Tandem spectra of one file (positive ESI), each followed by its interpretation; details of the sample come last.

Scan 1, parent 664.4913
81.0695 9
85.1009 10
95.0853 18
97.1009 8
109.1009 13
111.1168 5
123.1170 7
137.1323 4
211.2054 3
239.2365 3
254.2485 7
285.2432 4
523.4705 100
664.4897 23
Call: Lipid: PE 30:0 (C35H70NO8P, [M+H]+). It comes off at 931 s.
Fragment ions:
- 664.4897 = C35H71NO8P+ precursor
- 523.4705 = C33H63O4+
- 254.2485 = C16H32NO+
- 137.1323 = C10H17+
- 123.1170 = C9H15+
- 111.1168 = C8H15+
- 109.1009 = C8H13+
- 97.1009 = C7H13+
- 95.0853 = C7H11+
- 85.1009 = C6H13+
- 81.0695 = C6H9+

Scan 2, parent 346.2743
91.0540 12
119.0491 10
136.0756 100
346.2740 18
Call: Ion formula C22H36NO2+; adduct and structure open. Confidence 1.00. It comes off at 921 s.
Fragment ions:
- 346.2740 = C22H36NO2+ precursor
- 136.0756 = C8H10NO+
- 119.0491 = C8H7O+
- 91.0540 = C7H7+

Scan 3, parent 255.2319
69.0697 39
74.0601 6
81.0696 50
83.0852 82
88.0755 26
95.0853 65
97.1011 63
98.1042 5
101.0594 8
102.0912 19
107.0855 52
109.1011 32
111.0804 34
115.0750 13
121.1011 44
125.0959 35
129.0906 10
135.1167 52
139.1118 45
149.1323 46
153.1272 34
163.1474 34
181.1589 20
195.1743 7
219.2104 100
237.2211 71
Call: Ion formula C16H31O2+; adduct and structure open. Confidence 1.00. It comes off at 934 s.
Fragment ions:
- 237.2211 = C16H29O+
- 219.2104 = C16H27+
- 195.1743 = C13H23O+
- 181.1589 = C12H21O+
- 153.1272 = C10H17O+
- 139.1118 = C9H15O+
- 135.1167 = C10H15+
- 129.0906 = C7H13O2+
- 125.0959 = C8H13O+
- 121.1011 = C9H13+
- 115.0750 = C6H11O2+
- 111.0804 = C7H11O+
- 109.1011 = C8H13+
- 107.0855 = C8H11+
- 101.0594 = C5H9O2+
- 97.1011 = C7H13+
- 95.0853 = C7H11+
- 83.0852 = C6H11+
- 81.0696 = C6H9+
- 69.0697 = C5H9+

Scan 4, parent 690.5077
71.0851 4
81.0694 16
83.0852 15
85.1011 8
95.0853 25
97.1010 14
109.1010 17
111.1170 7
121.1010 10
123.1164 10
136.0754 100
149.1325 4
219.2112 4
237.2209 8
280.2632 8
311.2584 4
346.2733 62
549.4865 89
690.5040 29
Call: Ion C37H73NO8P+, likely [M+H]+ of C37H72NO8P; structure open. Likely class: Glycerophospholipids. Confidence 0.97. It comes off at 925 s.
Fragment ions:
- 690.5040 = C37H73NO8P+ precursor
- 549.4865 = C35H65O4+
- 346.2733 = C22H36NO2+
- 311.2584 = C19H35O3+
- 280.2632 = C18H34NO+
- 237.2209 = C16H29O+
- 136.0754 = C8H10NO+
- 123.1164 = C9H15+
- 121.1010 = C9H13+
- 111.1170 = C8H15+
- 109.1010 = C8H13+
- 97.1010 = C7H13+
- 95.0853 = C7H11+
- 85.1011 = C6H13+
- 83.0852 = C6H11+
- 81.0694 = C6H9+
- 71.0851 = C5H11+

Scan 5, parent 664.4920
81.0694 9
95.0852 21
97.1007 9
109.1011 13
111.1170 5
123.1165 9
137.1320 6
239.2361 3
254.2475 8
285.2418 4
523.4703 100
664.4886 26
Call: Lipid: PE 30:0 (C35H70NO8P, [M+H]+). Sum composition; the individual chains are not resolved. It comes off at 930 s.
Fragment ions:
- 664.4886 = C35H71NO8P+ precursor
- 523.4703 = C33H63O4+
- 254.2475 = C16H32NO+
- 137.1320 = C10H17+
- 123.1165 = C9H15+
- 111.1170 = C8H15+
- 109.1011 = C8H13+
- 97.1007 = C7H13+
- 95.0852 = C7H11+
- 81.0694 = C6H9+

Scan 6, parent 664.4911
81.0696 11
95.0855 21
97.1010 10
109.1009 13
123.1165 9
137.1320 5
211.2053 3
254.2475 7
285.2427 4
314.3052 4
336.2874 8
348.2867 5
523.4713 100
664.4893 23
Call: Lipid: PE 30:0 (C35H70NO8P, [M+H]+). Sum composition; the individual chains are not resolved. It comes off at 914 s.
Fragment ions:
- 664.4893 = C35H71NO8P+ precursor
- 523.4713 = C33H63O4+
- 285.2427 = C17H33O3+
- 254.2475 = C16H32NO+
- 137.1320 = C10H17+
- 123.1165 = C9H15+
- 109.1009 = C8H13+
- 97.1010 = C7H13+
- 95.0855 = C7H11+
- 81.0696 = C6H9+

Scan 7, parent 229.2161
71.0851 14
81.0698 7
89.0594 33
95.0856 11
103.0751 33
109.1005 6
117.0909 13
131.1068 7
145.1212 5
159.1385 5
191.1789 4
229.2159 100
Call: Ion C14H29O2+, likely [M+H]+ of C14H28O2; structure open. Likely class: Fatty Acyls. Confidence 0.95. It comes off at 914 s.
Fragment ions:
- 229.2159 = C14H29O2+ precursor
- 159.1385 = C9H19O2+
- 145.1212 = C8H17O2+
- 131.1068 = C7H15O2+
- 117.0909 = C6H13O2+
- 109.1005 = C8H13+
- 103.0751 = C5H11O2+
- 95.0856 = C7H11+
- 81.0698 = C6H9+
- 71.0851 = C5H11+
Chance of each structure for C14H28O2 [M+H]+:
- 0.08 Ethyl dodecanoate, CCCCCCCCCCCC(=O)OCC
- 0.07 Myristic acid, CCCCCCCCCCCCCC(=O)O
- 0.85 other

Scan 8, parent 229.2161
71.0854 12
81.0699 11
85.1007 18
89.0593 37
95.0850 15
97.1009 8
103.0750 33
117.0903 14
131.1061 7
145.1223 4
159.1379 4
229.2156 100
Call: Ion C14H29O2+, likely [M+H]+ of C14H28O2; structure open. Likely class: Fatty Acyls. Confidence 0.97. It comes off at 916 s.
Fragment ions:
- 229.2156 = C14H29O2+ precursor
- 159.1379 = C9H19O2+
- 145.1223 = C8H17O2+
- 131.1061 = C7H15O2+
- 117.0903 = C6H13O2+
- 103.0750 = C5H11O2+
- 97.1009 = C7H13+
- 95.0850 = C7H11+
- 85.1007 = C6H13+
- 81.0699 = C6H9+
- 71.0854 = C5H11+
Chance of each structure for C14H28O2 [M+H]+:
- 0.08 Ethyl dodecanoate, CCCCCCCCCCCC(=O)OCC
- 0.07 Myristic acid, CCCCCCCCCCCCCC(=O)O
- 0.85 other

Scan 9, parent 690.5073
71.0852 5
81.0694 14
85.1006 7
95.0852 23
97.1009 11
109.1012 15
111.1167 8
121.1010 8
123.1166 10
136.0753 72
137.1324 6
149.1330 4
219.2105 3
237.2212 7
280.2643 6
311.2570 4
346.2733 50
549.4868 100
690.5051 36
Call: Ion C37H73NO8P+, likely [M+H]+ of C37H72NO8P; structure open. Likely class: Glycerophospholipids. Confidence 0.97. It comes off at 927 s.
Fragment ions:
- 690.5051 = C37H73NO8P+ precursor
- 549.4868 = C35H65O4+
- 346.2733 = C22H36NO2+
- 311.2570 = C19H35O3+
- 237.2212 = C16H29O+
- 149.1330 = C11H17+
- 137.1324 = C10H17+
- 136.0753 = C8H10NO+
- 123.1166 = C9H15+
- 121.1010 = C9H13+
- 111.1167 = C8H15+
- 109.1012 = C8H13+
- 97.1009 = C7H13+
- 95.0852 = C7H11+
- 85.1006 = C6H13+
- 81.0694 = C6H9+
- 71.0852 = C5H11+

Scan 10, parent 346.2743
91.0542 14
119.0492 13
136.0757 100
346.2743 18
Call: Ion formula C22H36NO2+; adduct and structure open. Confidence 1.00. It comes off at 923 s.
Fragment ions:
- 346.2743 = C22H36NO2+ precursor
- 136.0757 = C8H10NO+
- 119.0492 = C8H7O+
- 91.0542 = C7H7+

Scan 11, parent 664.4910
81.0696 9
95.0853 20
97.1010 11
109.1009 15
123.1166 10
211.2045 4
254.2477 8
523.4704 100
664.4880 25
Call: Fragments are those of a phosphatidylethanolamine. Mass fits PE 30:0, C35H70NO8P, as [M+H]+. Only the total of carbons and double bonds is known. It comes off at 926 s.
Fragment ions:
- 664.4880 = C35H71NO8P+ precursor
- 523.4704 = C33H63O4+
- 254.2477 = C16H32NO+
- 123.1166 = C9H15+
- 109.1009 = C8H13+
- 97.1010 = C7H13+
- 95.0853 = C7H11+
- 81.0696 = C6H9+

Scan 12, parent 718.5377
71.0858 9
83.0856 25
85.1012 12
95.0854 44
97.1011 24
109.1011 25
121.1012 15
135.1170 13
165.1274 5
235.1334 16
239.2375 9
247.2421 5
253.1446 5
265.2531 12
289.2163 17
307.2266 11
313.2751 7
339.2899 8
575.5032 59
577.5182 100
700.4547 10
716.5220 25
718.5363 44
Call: [M+H]+ of PE 34:1, C39H76NO8P (rule-based lipid annotation). It comes off at 933 s.
Fragment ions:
- 718.5363 = C39H77NO8P+ precursor
- 577.5182 = C37H69O4+
- 575.5032 = C37H67O4+
- 339.2899 = C21H39O3+
- 307.2266 = C19H31O3+
- 289.2163 = C19H29O2+
- 265.2531 = C18H33O+
- 247.2421 = C18H31+
- 239.2375 = C16H31O+
- 235.1334 = C14H19O3+
- 165.1274 = C11H17O+
- 135.1170 = C10H15+
- 121.1012 = C9H13+
- 109.1011 = C8H13+
- 97.1011 = C7H13+
- 95.0854 = C7H11+
- 85.1012 = C6H13+
- 83.0856 = C6H11+
- 71.0858 = C5H11+

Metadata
Organism: Alteromonas
Mass spectrometer: impact II
Strain: Cnat-2-8
Extract: Lyophilized
Medium: agar
Dataset: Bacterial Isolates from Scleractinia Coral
